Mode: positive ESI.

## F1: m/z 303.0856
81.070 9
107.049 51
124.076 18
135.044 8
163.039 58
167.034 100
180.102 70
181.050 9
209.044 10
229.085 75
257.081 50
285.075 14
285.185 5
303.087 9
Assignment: Composition C16H15O6+; not identified further. Likely class: Flavonoids. It comes off at 259 s.
Peaks: 303.087 precursor; 285.075 C16H13O5+ (loss of H2O); 257.081 C15H13O4+ (loss of CH2O2); 229.085 C14H13O3+ (loss of C2H2O3); 209.044 C10H9O5+ (loss of C6H6O); 181.050 C9H9O4+; 167.034 C8H7O4+; 163.039 C9H7O3+; 135.044 C8H7O2+; 107.049 C7H7O+; 81.070 C6H9+

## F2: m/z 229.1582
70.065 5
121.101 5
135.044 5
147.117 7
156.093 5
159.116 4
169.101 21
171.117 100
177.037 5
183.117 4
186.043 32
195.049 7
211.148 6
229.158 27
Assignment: Composition C16H21O+; not identified further. It comes off at 215 s.
Peaks: 229.158 precursor; 211.148 C16H19+ (loss of H2O); 183.117 C14H15+ (loss of C2H6O); 171.117 C13H15+ (loss of C3H6O); 169.101 C13H13+ (loss of C3H8O); 159.116 C12H15+ (loss of C4H6O); 147.117 C11H15+ (loss of C5H6O); 121.101 C9H13+

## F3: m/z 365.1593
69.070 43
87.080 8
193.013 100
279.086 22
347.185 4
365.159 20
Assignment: Best ion formula, uncertain: C19H25O7+. It comes off at 245 s.
Peaks: 365.159 precursor; 279.086 C14H15O6+ (loss of C5H10O); 193.013 C9H5O5+; 87.080 C5H11O+; 69.070 C5H9+

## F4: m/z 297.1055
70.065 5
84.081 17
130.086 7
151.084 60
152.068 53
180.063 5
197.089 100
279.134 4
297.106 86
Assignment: C11H18N2NaO6+; most likely C11H18N2O6 as [M+Na]+. No structure assigned. Likely class: Carboxylic acids and derivatives. It comes off at 24 s.
Peaks: 297.106 precursor; 197.089 C7H14N2NaO3+; 180.063 C7H11NNaO3+; 152.068 C6H11NNaO2+; 151.084 C6H12N2NaO+; 130.086 C6H12NO2+; 84.081 C5H10N+; 70.065 C4H8N+

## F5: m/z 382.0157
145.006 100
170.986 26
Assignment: C14H12N3O6S2+; most likely C14H11N3O6S2 as [M+H]+. No structure assigned. Likely class: Benzothiazines. It comes off at 254 s.
Peaks: 170.986 C5H3N2O3S+; 145.006 C4H5N2O2S+
Ranked candidates for C14H11N3O6S2 [M+H]+: 5'-Carboxy meloxicam, CN1C(C(=O)Nc2ncc(C(=O)O)s2)=C(O)c2ccccc2S1(=O)=O 0.62; not listed 0.38

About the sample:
Sample origin: Mus musculus
Acquired on: Q Exactive
Preparation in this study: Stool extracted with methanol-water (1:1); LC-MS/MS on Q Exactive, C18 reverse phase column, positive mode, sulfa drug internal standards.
Treatment: MV
Method: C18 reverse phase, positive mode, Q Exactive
Extract: methanol-water (1:1)
Sleep: sleep deprivation
Material: stool
Strain: C57BL/6N
Latitude and longitude as deposited: 42.06 N, 87.67 W
Time: surgery
Title: ONR Primary - Stool
Tags: sleep, GNPS, ONR, Stool, Metabolomics
